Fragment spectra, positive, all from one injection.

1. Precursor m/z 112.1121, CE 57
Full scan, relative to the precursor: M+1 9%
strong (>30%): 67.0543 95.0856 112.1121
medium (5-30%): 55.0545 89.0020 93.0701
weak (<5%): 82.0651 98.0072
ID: Ion formula C7H14N+; adduct and structure open. RT = 1.7 min.
Fragment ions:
  m/z 112.1121 C7H14N+ (precursor)
  m/z 95.0856 C7H11+ (NH3 lost)
  m/z 82.0651 C5H8N+ (C2H6 lost)
  m/z 67.0543 C5H7+ (C2H7N lost)
  m/z 55.0545 C4H7+ (C3H7N lost)

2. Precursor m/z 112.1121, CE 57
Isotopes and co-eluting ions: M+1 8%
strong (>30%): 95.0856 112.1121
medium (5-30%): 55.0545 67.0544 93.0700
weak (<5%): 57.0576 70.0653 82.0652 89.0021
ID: Ion formula C7H14N+; adduct and structure open. RT = 1.7 min.
Fragment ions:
  m/z 112.1121 C7H14N+ (precursor)
  m/z 95.0856 C7H11+ (NH3 lost)
  m/z 67.0544 C5H7+ (C2H7N lost)
  m/z 55.0545 C4H7+ (C3H7N lost)

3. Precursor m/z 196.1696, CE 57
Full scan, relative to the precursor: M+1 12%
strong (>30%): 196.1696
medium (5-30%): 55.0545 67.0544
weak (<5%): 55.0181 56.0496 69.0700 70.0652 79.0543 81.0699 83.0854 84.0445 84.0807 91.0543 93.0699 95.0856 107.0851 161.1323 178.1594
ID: Likely formula C12H21NO ([M+H]+, ion C12H22NO+). RT = 1.7 min.
Candidates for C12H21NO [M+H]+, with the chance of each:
  5-[(E)-oct-1-enyl]pyrrolidin-2-one, CCCCCCC=CC1CCC(=O)N1: 0.17
  not listed: 0.83
Fragment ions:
  m/z 196.1696 C12H22NO+ (precursor)
  m/z 178.1594 C12H20N+ (H2O lost)
  m/z 161.1323 C12H17+ (H2O + NH3 lost)
  m/z 107.0851 C8H11+ (C4H11NO lost)
  m/z 95.0856 C7H11+ (C5H11NO lost)
  m/z 93.0699 C7H9+ (C5H13NO lost)
  m/z 91.0543 C7H7+ (C5H15NO lost)
  m/z 84.0807 C5H10N+ (C7H12O lost)
  m/z 84.0445 C4H6NO+ (C8H16 lost)
  m/z 83.0854 C6H11+ (C6H11NO lost)
  m/z 81.0699 C6H9+ (C6H13NO lost)
  m/z 79.0543 C6H7+ (C6H15NO lost)
  m/z 70.0652 C4H8N+ (C8H14O lost)
  m/z 69.0700 C5H9+ (C7H13NO lost)
  m/z 67.0544 C5H7+ (C7H15NO lost)
  m/z 56.0496 C3H6N+ (C9H16O lost)
  m/z 55.0545 C4H7+ (C8H15NO lost)
  m/z 55.0181 C3H3O+ (C9H19N lost)

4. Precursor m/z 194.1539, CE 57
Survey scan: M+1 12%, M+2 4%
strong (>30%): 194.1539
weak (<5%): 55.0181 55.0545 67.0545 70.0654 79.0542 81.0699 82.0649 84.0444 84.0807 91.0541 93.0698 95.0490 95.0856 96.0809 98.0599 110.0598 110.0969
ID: Likely formula C12H19NO ([M+H]+, ion C12H20NO+). RT = 1.7 min.
Candidates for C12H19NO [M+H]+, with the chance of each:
  1-azatricyclo[7.3.1.05,13]tridecan-2-one, O=C1CCC2CCCC3CCCN1C32: 0.15
  4-methyl-9-azatricyclo[7.3.0.03,5]dodecan-8-one, CC1C2CCC(=O)N3CCCC3CC12: 0.06
  C=CCC1CCCC(=O)N2CCCC12: 0.05
  not listed: 0.74
Fragment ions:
  m/z 194.1539 C12H20NO+ (precursor)
  m/z 110.0969 C7H12N+ (C5H8O lost)
  m/z 110.0598 C6H8NO+ (C6H12 lost)
  m/z 98.0599 C5H8NO+ (C7H12 lost)
  m/z 96.0809 C6H10N+ (C6H10O lost)
  m/z 95.0856 C7H11+ (C5H9NO lost)
  m/z 95.0490 C6H7O+ (C6H13N lost)
  m/z 93.0698 C7H9+ (C5H11NO lost)
  m/z 91.0541 C7H7+ (C5H13NO lost)
  m/z 84.0807 C5H10N+ (C7H10O lost)
  m/z 84.0444 C4H6NO+ (C8H14 lost)
  m/z 82.0649 C5H8N+ (C7H12O lost)
  m/z 81.0699 C6H9+ (C6H11NO lost)
  m/z 79.0542 C6H7+ (C6H13NO lost)
  m/z 70.0654 C4H8N+ (C8H12O lost)
  m/z 67.0545 C5H7+ (C7H13NO lost)
  m/z 55.0545 C4H7+ (C8H13NO lost)
  m/z 55.0181 C3H3O+ (C9H17N lost)

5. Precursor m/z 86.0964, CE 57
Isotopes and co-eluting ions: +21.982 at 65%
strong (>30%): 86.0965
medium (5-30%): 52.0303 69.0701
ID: Ion formula C5H12N+; adduct and structure open. RT = 1.7 min.
Fragment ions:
  m/z 86.0965 C5H12N+ (precursor)
  m/z 69.0701 C5H9+ (NH3 lost)

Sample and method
Instrument: Thermo Q Exactive HF hybrid Orbitrap
Sample metadata: run type: blank
Project: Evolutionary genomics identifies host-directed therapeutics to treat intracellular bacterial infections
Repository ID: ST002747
